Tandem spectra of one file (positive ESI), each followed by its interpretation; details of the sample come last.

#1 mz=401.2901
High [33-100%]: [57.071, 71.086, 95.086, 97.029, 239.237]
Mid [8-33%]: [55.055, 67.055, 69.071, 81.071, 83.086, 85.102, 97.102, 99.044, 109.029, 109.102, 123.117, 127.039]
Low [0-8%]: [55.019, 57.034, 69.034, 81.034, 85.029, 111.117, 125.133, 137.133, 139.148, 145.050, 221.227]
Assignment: Ion formula C22H41O6+; adduct and structure open. Confidence 1.00. CE 27.5.
Assigned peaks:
- 55.055 C4H7+
- 57.071 C4H9+
- 67.055 C5H7+
- 69.034 C4H5O+
- 69.071 C5H9+
- 71.086 C5H11+
- 81.034 C5H5O+
- 81.071 C6H9+
- 83.086 C6H11+
- 85.029 C4H5O2+
- 85.102 C6H13+
- 95.086 C7H11+
- 97.029 C5H5O2+
- 97.102 C7H13+
- 99.044 C5H7O2+
- 109.029 C6H5O2+
- 109.102 C8H13+
- 111.117 C8H15+
- 123.117 C9H15+
- 125.133 C9H17+
- 127.039 C6H7O3+
- 137.133 C10H17+
- 145.050 C6H9O4+
- 221.227 C16H29+
- 239.237 C16H31O+

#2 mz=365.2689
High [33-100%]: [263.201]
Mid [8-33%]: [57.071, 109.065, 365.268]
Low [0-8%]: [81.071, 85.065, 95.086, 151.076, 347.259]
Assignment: Ion formula C22H37O4+; adduct and structure open. Confidence 0.95. CE 27.5.
Assigned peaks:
- 57.071 C4H9+
- 81.071 C6H9+
- 85.065 C5H9O+
- 95.086 C7H11+
- 109.065 C7H9O+
- 151.076 C9H11O2+
- 263.201 C17H27O2+
- 365.268 C22H37O4+ (precursor)

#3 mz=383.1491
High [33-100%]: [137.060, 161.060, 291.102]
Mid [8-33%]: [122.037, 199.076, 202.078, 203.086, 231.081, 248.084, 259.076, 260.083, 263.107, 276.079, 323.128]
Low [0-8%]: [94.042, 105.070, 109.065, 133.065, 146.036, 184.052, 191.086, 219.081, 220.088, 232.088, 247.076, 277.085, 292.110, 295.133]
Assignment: Ion formula C22H23O6+; adduct and structure open. Confidence 1.00. CE 27.5.
Assigned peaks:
- 105.070 C8H9+
- 122.037 C7H6O2+•
- 133.065 C9H9O+
- 137.060 C8H9O2+
- 161.060 C10H9O2+
- 199.076 C13H11O2+
- 202.078 C16H10+•
- 203.086 C16H11+
- 219.081 C16H11O+
- 231.081 C17H11O+
- 247.076 C17H11O2+
- 248.084 C17H12O2+•
- 260.083 C18H12O2+•
- 263.107 C18H15O2+
- 276.079 C18H12O3+•
- 291.102 C19H15O3+ (loss of C3H8O3)
- 323.128 C20H19O4+ (loss of C2H4O2)

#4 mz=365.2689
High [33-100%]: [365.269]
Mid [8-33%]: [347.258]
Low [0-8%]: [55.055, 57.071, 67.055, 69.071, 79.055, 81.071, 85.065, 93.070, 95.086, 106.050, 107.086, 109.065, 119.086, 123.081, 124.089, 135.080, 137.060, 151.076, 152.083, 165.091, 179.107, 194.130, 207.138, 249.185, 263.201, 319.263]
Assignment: Ion formula C22H37O4+; adduct and structure open. Confidence 1.00. CE 27.5.
Assigned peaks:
- 55.055 C4H7+
- 57.071 C4H9+
- 67.055 C5H7+
- 69.071 C5H9+
- 79.055 C6H7+
- 81.071 C6H9+
- 85.065 C5H9O+
- 93.070 C7H9+
- 95.086 C7H11+
- 107.086 C8H11+
- 109.065 C7H9O+
- 119.086 C9H11+
- 123.081 C8H11O+
- 135.080 C9H11O+
- 137.060 C8H9O2+
- 151.076 C9H11O2+
- 152.083 C9H12O2+•
- 165.091 C10H13O2+
- 179.107 C11H15O2+
- 194.130 C12H18O2+•
- 207.138 C13H19O2+
- 249.185 C16H25O2+
- 263.201 C17H27O2+
- 319.263 C21H35O2+ (loss of CH2O2)
- 347.258 C22H35O3+ (loss of H2O)
- 365.269 C22H37O4+ (precursor)

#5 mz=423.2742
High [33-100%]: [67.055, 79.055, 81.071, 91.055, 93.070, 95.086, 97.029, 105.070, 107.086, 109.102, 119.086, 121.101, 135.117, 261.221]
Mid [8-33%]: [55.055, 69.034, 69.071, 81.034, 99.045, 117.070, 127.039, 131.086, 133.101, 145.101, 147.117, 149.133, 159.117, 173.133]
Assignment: Ion formula C24H39O6+; adduct and structure open. Confidence 0.99. CE 27.5.
Assigned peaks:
- 55.055 C4H7+
- 67.055 C5H7+
- 69.034 C4H5O+
- 69.071 C5H9+
- 79.055 C6H7+
- 81.034 C5H5O+
- 81.071 C6H9+
- 91.055 C7H7+
- 93.070 C7H9+
- 95.086 C7H11+
- 97.029 C5H5O2+
- 99.045 C5H7O2+
- 105.070 C8H9+
- 107.086 C8H11+
- 109.102 C8H13+
- 117.070 C9H9+
- 119.086 C9H11+
- 121.101 C9H13+
- 127.039 C6H7O3+
- 131.086 C10H11+
- 133.101 C10H13+
- 135.117 C10H15+
- 145.101 C11H13+
- 147.117 C11H15+
- 149.133 C11H17+
- 159.117 C12H15+
- 173.133 C13H17+
- 261.221 C18H29O+

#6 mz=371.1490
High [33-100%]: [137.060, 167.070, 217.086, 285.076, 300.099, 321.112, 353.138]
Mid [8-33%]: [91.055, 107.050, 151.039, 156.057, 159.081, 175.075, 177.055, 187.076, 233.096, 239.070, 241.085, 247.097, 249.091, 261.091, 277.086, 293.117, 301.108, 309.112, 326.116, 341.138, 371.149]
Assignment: Ion formula C21H23O6+; adduct and structure open. Confidence 0.99. CE 27.5.
Assigned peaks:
- 91.055 C7H7+
- 107.050 C7H7O+
- 137.060 C8H9O2+
- 151.039 C8H7O3+
- 156.057 C11H8O+•
- 159.081 C11H11O+
- 167.070 C9H11O3+
- 175.075 C11H11O2+
- 177.055 C10H9O3+
- 187.076 C12H11O2+
- 217.086 C13H13O3+
- 233.096 C17H13O+
- 239.070 C15H11O3+
- 247.097 C14H15O4+
- 249.091 C17H13O2+
- 261.091 C18H13O2+
- 277.086 C18H13O3+ (loss of C3H10O3)
- 285.076 C16H13O5+ (loss of C5H10O)
- 293.117 C19H17O3+ (loss of C2H6O3)
- 300.099 C17H16O5+•
- 301.108 C17H17O5+ (loss of C4H6O)
- 321.112 C20H17O4+ (loss of CH6O2)
- 326.116 C19H18O5+•
- 353.138 C21H21O5+ (loss of H2O)
- 371.149 C21H23O6+ (precursor)

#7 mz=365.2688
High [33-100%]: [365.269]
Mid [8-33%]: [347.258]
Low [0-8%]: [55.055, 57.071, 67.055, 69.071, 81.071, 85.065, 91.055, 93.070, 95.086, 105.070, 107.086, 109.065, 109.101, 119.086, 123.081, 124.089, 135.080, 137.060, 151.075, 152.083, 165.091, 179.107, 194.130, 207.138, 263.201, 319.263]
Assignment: Ion formula C22H37O4+; adduct and structure open. Confidence 1.00. CE 27.5.
Assigned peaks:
- 55.055 C4H7+
- 57.071 C4H9+
- 67.055 C5H7+
- 69.071 C5H9+
- 81.071 C6H9+
- 85.065 C5H9O+
- 91.055 C7H7+
- 93.070 C7H9+
- 95.086 C7H11+
- 105.070 C8H9+
- 107.086 C8H11+
- 109.065 C7H9O+
- 109.101 C8H13+
- 119.086 C9H11+
- 123.081 C8H11O+
- 135.080 C9H11O+
- 137.060 C8H9O2+
- 151.075 C9H11O2+
- 152.083 C9H12O2+•
- 165.091 C10H13O2+
- 179.107 C11H15O2+
- 194.130 C12H18O2+•
- 207.138 C13H19O2+
- 263.201 C17H27O2+
- 319.263 C21H35O2+ (loss of CH2O2)
- 347.258 C22H35O3+ (loss of H2O)
- 365.269 C22H37O4+ (precursor)

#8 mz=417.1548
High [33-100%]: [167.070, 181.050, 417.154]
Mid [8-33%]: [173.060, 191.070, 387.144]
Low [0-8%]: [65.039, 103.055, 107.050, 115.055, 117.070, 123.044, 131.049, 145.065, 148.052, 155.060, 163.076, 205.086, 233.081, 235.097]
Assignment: Ion formula C22H25O8+; adduct and structure open. Confidence 0.99. CE 27.5.
Assigned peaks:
- 103.055 C8H7+
- 107.050 C7H7O+
- 117.070 C9H9+
- 123.044 C7H7O2+
- 131.049 C9H7O+
- 145.065 C10H9O+
- 163.076 C10H11O2+
- 167.070 C9H11O3+
- 173.060 C11H9O2+
- 181.050 C9H9O4+
- 191.070 C11H11O3+
- 233.081 C13H13O4+
- 387.144 C21H23O7+ (loss of CH2O)
- 417.154 C22H25O8+ (precursor)

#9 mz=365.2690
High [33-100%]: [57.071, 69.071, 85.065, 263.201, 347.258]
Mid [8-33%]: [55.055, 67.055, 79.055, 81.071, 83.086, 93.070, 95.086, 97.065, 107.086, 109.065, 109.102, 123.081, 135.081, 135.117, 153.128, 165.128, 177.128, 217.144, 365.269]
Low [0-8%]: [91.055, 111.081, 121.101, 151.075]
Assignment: Ion formula C22H37O4+; adduct and structure open. Confidence 0.99. CE 27.5.
Assigned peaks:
- 55.055 C4H7+
- 57.071 C4H9+
- 67.055 C5H7+
- 69.071 C5H9+
- 79.055 C6H7+
- 81.071 C6H9+
- 83.086 C6H11+
- 85.065 C5H9O+
- 91.055 C7H7+
- 93.070 C7H9+
- 95.086 C7H11+
- 97.065 C6H9O+
- 107.086 C8H11+
- 109.065 C7H9O+
- 109.102 C8H13+
- 111.081 C7H11O+
- 121.101 C9H13+
- 123.081 C8H11O+
- 135.081 C9H11O+
- 135.117 C10H15+
- 151.075 C9H11O2+
- 153.128 C10H17O+
- 165.128 C11H17O+
- 177.128 C12H17O+
- 217.144 C11H21O4+
- 263.201 C17H27O2+
- 347.258 C22H35O3+ (loss of H2O)
- 365.269 C22H37O4+ (precursor)

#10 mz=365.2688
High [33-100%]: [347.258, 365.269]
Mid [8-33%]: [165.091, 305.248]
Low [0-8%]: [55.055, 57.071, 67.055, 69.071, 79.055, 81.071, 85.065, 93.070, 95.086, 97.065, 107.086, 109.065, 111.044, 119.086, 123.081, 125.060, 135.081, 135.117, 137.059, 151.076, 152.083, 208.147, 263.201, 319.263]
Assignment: Ion formula C22H37O4+; adduct and structure open. Confidence 0.99. CE 27.5.
Assigned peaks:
- 55.055 C4H7+
- 57.071 C4H9+
- 67.055 C5H7+
- 69.071 C5H9+
- 79.055 C6H7+
- 81.071 C6H9+
- 85.065 C5H9O+
- 93.070 C7H9+
- 95.086 C7H11+
- 107.086 C8H11+
- 109.065 C7H9O+
- 111.044 C6H7O2+
- 123.081 C8H11O+
- 135.081 C9H11O+
- 151.076 C9H11O2+
- 165.091 C10H13O2+
- 263.201 C17H27O2+
- 305.248 C20H33O2+ (loss of C2H4O2)
- 319.263 C21H35O2+ (loss of CH2O2)
- 347.258 C22H35O3+ (loss of H2O)
- 365.269 C22H37O4+ (precursor)

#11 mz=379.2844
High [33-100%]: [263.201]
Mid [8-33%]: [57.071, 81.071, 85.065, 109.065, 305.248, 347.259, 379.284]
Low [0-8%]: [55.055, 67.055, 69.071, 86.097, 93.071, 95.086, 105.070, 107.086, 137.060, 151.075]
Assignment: Ion formula C23H39O4+; adduct and structure open. Confidence 0.95. CE 27.5.
Assigned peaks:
- 55.055 C4H7+
- 57.071 C4H9+
- 67.055 C5H7+
- 69.071 C5H9+
- 81.071 C6H9+
- 85.065 C5H9O+
- 93.071 C7H9+
- 95.086 C7H11+
- 107.086 C8H11+
- 109.065 C7H9O+
- 151.075 C9H11O2+
- 263.201 C17H27O2+
- 305.248 C20H33O2+ (loss of C3H6O2)
- 347.259 C22H35O3+ (loss of CH4O)
- 379.284 C23H39O4+ (precursor)

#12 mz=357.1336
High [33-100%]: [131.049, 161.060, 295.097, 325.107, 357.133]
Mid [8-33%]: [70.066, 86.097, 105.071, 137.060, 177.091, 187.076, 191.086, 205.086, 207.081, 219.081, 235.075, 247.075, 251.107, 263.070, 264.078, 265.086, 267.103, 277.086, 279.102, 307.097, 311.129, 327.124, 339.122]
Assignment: The ion is best explained as C20H21O6+. CE 27.5.
Assigned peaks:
- 105.071 C8H9+
- 131.049 C9H7O+
- 137.060 C8H9O2+
- 161.060 C10H9O2+
- 177.091 C11H13O2+
- 187.076 C12H11O2+
- 191.086 C15H11+
- 205.086 C12H13O3+
- 207.081 C15H11O+
- 219.081 C16H11O+
- 235.075 C16H11O2+
- 247.075 C17H11O2+
- 251.107 C17H15O2+
- 263.070 C17H11O3+ (loss of C3H10O3)
- 264.078 C17H12O3+•
- 265.086 C17H13O3+ (loss of C3H8O3)
- 267.103 C17H15O3+ (loss of C3H6O3)
- 277.086 C18H13O3+ (loss of C2H8O3)
- 279.102 C18H15O3+ (loss of C2H6O3)
- 295.097 C18H15O4+ (loss of C2H6O2)
- 307.097 C19H15O4+ (loss of CH6O2)
- 311.129 C19H19O4+ (loss of CH2O2)
- 325.107 C19H17O5+ (loss of CH4O)
- 327.124 C19H19O5+ (loss of CH2O)
- 357.133 C20H21O6+ (precursor)

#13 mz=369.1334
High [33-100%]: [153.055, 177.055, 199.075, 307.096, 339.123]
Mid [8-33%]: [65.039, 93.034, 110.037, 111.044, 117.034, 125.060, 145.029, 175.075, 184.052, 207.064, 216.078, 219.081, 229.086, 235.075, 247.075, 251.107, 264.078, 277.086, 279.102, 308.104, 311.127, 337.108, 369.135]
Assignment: Ion formula C21H21O6+; adduct and structure open. Confidence 0.99. CE 27.5.
Assigned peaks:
- 65.039 C5H5+
- 93.034 C6H5O+
- 110.037 C6H6O2+•
- 111.044 C6H7O2+
- 117.034 C8H5O+
- 125.060 C7H9O2+
- 145.029 C9H5O2+
- 153.055 C8H9O3+
- 175.075 C11H11O2+
- 177.055 C10H9O3+
- 184.052 C12H8O2+•
- 199.075 C13H11O2+
- 216.078 C13H12O3+•
- 219.081 C16H11O+
- 229.086 C14H13O3+
- 235.075 C16H11O2+
- 247.075 C17H11O2+
- 251.107 C17H15O2+
- 264.078 C17H12O3+•
- 277.086 C18H13O3+ (loss of C3H8O3)
- 279.102 C18H15O3+ (loss of C3H6O3)
- 307.096 C19H15O4+ (loss of C2H6O2)
- 308.104 C19H16O4+•
- 337.108 C20H17O5+ (loss of CH4O)
- 339.123 C20H19O5+ (loss of CH2O)
- 369.135 C21H21O6+ (precursor)

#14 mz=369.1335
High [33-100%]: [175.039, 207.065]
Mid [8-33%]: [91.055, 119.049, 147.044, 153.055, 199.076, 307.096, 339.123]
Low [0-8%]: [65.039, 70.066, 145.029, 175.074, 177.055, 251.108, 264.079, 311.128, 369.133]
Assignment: Ion formula probably C21H21O6+. Confidence 0.78. CE 27.5.
Assigned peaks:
- 91.055 C7H7+
- 119.049 C8H7O+
- 147.044 C9H7O2+
- 153.055 C8H9O3+
- 175.039 C10H7O3+
- 177.055 C10H9O3+
- 199.076 C13H11O2+
- 207.065 C11H11O4+
- 251.108 C17H15O2+
- 311.128 C19H19O4+ (loss of C2H2O2)
- 339.123 C20H19O5+ (loss of CH2O)
- 369.133 C21H21O6+ (precursor)

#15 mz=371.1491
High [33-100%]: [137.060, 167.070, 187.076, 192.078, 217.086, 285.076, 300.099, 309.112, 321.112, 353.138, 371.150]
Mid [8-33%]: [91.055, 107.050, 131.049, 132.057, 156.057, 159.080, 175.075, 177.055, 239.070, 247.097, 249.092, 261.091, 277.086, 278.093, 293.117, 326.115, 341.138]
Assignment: Formula only (level 4): ion C21H23O6+; adduct uncertain. CE 27.5.
Assigned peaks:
- 91.055 C7H7+
- 107.050 C7H7O+
- 131.049 C9H7O+
- 132.057 C9H8O+•
- 137.060 C8H9O2+
- 156.057 C11H8O+•
- 159.080 C11H11O+
- 167.070 C9H11O3+
- 175.075 C11H11O2+
- 177.055 C10H9O3+
- 187.076 C12H11O2+
- 192.078 C11H12O3+•
- 217.086 C13H13O3+
- 239.070 C15H11O3+
- 247.097 C14H15O4+
- 249.092 C17H13O2+
- 261.091 C18H13O2+
- 277.086 C18H13O3+ (loss of C3H10O3)
- 285.076 C16H13O5+ (loss of C5H10O)
- 300.099 C17H16O5+•
- 309.112 C19H17O4+ (loss of C2H6O2)
- 321.112 C20H17O4+ (loss of CH6O2)
- 326.115 C19H18O5+•
- 353.138 C21H21O5+ (loss of H2O)
- 371.150 C21H23O6+ (precursor)

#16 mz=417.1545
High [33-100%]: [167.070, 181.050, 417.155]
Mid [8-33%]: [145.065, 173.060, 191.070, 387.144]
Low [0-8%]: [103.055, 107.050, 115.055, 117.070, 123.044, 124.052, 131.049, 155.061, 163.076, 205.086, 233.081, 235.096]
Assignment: Ion formula C22H25O8+; adduct and structure open. Confidence 0.99. CE 27.5.
Assigned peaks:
- 103.055 C8H7+
- 107.050 C7H7O+
- 117.070 C9H9+
- 123.044 C7H7O2+
- 145.065 C10H9O+
- 167.070 C9H11O3+
- 173.060 C11H9O2+
- 181.050 C9H9O4+
- 191.070 C11H11O3+
- 233.081 C13H13O4+
- 387.144 C21H23O7+ (loss of CH2O)
- 417.155 C22H25O8+ (precursor)
Chance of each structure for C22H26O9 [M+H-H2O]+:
- 34% Ciwujiatone, COc1cc(C(=O)C2COC(c3cc(OC)c(O)c(OC)c3)C2CO)cc(OC)c1O
- 66% none of these

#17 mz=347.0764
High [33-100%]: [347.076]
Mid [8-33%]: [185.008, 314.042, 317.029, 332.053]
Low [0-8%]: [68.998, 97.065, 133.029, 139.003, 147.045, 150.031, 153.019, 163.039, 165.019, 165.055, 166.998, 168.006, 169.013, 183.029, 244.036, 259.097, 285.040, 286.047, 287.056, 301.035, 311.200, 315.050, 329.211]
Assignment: Ion formula C17H15O8+; adduct and structure open. Confidence 1.00. CE 27.5.
Assigned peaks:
- 68.998 C3HO2+
- 97.065 C6H9O+
- 133.029 C8H5O2+
- 147.045 C9H7O2+
- 150.031 C8H6O3+•
- 153.019 C7H5O4+
- 163.039 C9H7O3+
- 165.019 C8H5O4+
- 165.055 C9H9O3+
- 168.006 C7H4O5+•
- 169.013 C7H5O5+
- 183.029 C8H7O5+
- 185.008 C7H5O6+
- 244.036 C13H8O5+•
- 259.097 C15H15O4+ (loss of C2O4)
- 285.040 C15H9O6+ (loss of C2H6O2)
- 286.047 C15H10O6+•
- 287.056 C15H11O6+ (loss of C2H4O2)
- 301.035 C15H9O7+ (loss of C2H6O)
- 314.042 C16H10O7+•
- 315.050 C16H11O7+ (loss of CH4O)
- 317.029 C15H9O8+ (loss of C2H6)
- 332.053 C16H12O8+•
- 347.076 C17H15O8+ (precursor)

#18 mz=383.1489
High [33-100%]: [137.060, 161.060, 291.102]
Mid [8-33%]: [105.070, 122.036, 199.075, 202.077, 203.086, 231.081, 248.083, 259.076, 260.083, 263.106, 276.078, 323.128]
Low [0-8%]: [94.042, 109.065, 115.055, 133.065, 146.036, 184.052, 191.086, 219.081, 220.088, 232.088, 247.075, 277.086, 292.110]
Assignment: Ion formula C22H23O6+; adduct and structure open. Confidence 1.00. CE 27.5.
Assigned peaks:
- 105.070 C8H9+
- 115.055 C9H7+
- 122.036 C7H6O2+•
- 133.065 C9H9O+
- 137.060 C8H9O2+
- 161.060 C10H9O2+
- 199.075 C13H11O2+
- 202.077 C16H10+•
- 203.086 C16H11+
- 219.081 C16H11O+
- 231.081 C17H11O+
- 247.075 C17H11O2+
- 248.083 C17H12O2+•
- 260.083 C18H12O2+•
- 263.106 C18H15O2+
- 276.078 C18H12O3+•
- 277.086 C18H13O3+
- 291.102 C19H15O3+ (loss of C3H8O3)
- 323.128 C20H19O4+ (loss of C2H4O2)

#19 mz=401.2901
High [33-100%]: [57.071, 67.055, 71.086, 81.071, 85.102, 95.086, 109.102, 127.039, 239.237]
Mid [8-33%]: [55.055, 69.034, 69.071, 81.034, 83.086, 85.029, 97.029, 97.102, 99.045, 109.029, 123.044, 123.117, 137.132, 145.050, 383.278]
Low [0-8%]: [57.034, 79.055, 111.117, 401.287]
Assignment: Ion formula C22H41O6+; adduct and structure open. Confidence 1.00. CE 27.5.
Assigned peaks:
- 55.055 C4H7+
- 57.034 C3H5O+
- 57.071 C4H9+
- 67.055 C5H7+
- 69.034 C4H5O+
- 69.071 C5H9+
- 71.086 C5H11+
- 79.055 C6H7+
- 81.034 C5H5O+
- 81.071 C6H9+
- 83.086 C6H11+
- 85.029 C4H5O2+
- 85.102 C6H13+
- 95.086 C7H11+
- 97.029 C5H5O2+
- 97.102 C7H13+
- 99.045 C5H7O2+
- 109.029 C6H5O2+
- 109.102 C8H13+
- 111.117 C8H15+
- 123.044 C7H7O2+
- 123.117 C9H15+
- 127.039 C6H7O3+
- 137.132 C10H17+
- 145.050 C6H9O4+
- 239.237 C16H31O+
- 401.287 C22H41O6+ (precursor)

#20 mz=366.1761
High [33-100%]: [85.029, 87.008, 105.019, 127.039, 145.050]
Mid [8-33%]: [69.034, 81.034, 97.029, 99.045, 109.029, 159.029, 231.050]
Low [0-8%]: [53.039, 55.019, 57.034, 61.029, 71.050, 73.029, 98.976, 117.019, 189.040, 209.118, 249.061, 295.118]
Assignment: Ion C15H28NO9+, likely [M+NH4]+ of C15H24O9; structure open. Confidence 1.00. CE 27.5.
Assigned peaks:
- 55.019 C3H3O+
- 57.034 C3H5O+
- 61.029 C2H5O2+
- 69.034 C4H5O+
- 71.050 C4H7O+
- 73.029 C3H5O2+
- 81.034 C5H5O+
- 85.029 C4H5O2+
- 87.008 C3H3O3+
- 97.029 C5H5O2+
- 99.045 C5H7O2+
- 105.019 C3H5O4+
- 109.029 C6H5O2+
- 127.039 C6H7O3+
- 145.050 C6H9O4+
- 159.029 C6H7O5+
- 189.040 C7H9O6+
- 209.118 C12H17O3+
- 249.061 C9H13O8+
- 295.118 C15H19O6+ (loss of H9NO3)
Chance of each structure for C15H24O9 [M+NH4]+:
- 43% CCC=CCCOC1OC(COC(=O)CC(=O)O)C(O)C(O)C1O
- 57% none of these

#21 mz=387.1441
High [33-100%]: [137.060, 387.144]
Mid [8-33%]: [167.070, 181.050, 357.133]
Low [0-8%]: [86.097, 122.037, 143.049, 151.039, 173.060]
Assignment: Ion C21H23O7+, likely [M+H]+ of C21H22O7; structure open. Confidence 0.75. CE 27.5.
Assigned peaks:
- 137.060 C8H9O2+
- 167.070 C9H11O3+
- 181.050 C9H9O4+
- 357.133 C20H21O6+ (loss of CH2O)
- 387.144 C21H23O7+ (precursor)

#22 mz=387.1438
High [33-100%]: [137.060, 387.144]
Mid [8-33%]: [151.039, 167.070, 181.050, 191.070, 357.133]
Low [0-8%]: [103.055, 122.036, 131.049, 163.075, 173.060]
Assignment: Ion formula C21H23O7+; adduct and structure open. Confidence 1.00. CE 27.5.
Assigned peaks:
- 103.055 C8H7+
- 131.049 C9H7O+
- 137.060 C8H9O2+
- 151.039 C8H7O3+
- 163.075 C10H11O2+
- 167.070 C9H11O3+
- 181.050 C9H9O4+
- 191.070 C11H11O3+
- 357.133 C20H21O6+ (loss of CH2O)
- 387.144 C21H23O7+ (precursor)

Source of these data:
Organism listed for the study: Bassia scoparia
Mass spectrometer: Q Exactive
Dataset: Reference metabolome of Bassia scoparia, several tissues, redundant spectra removed
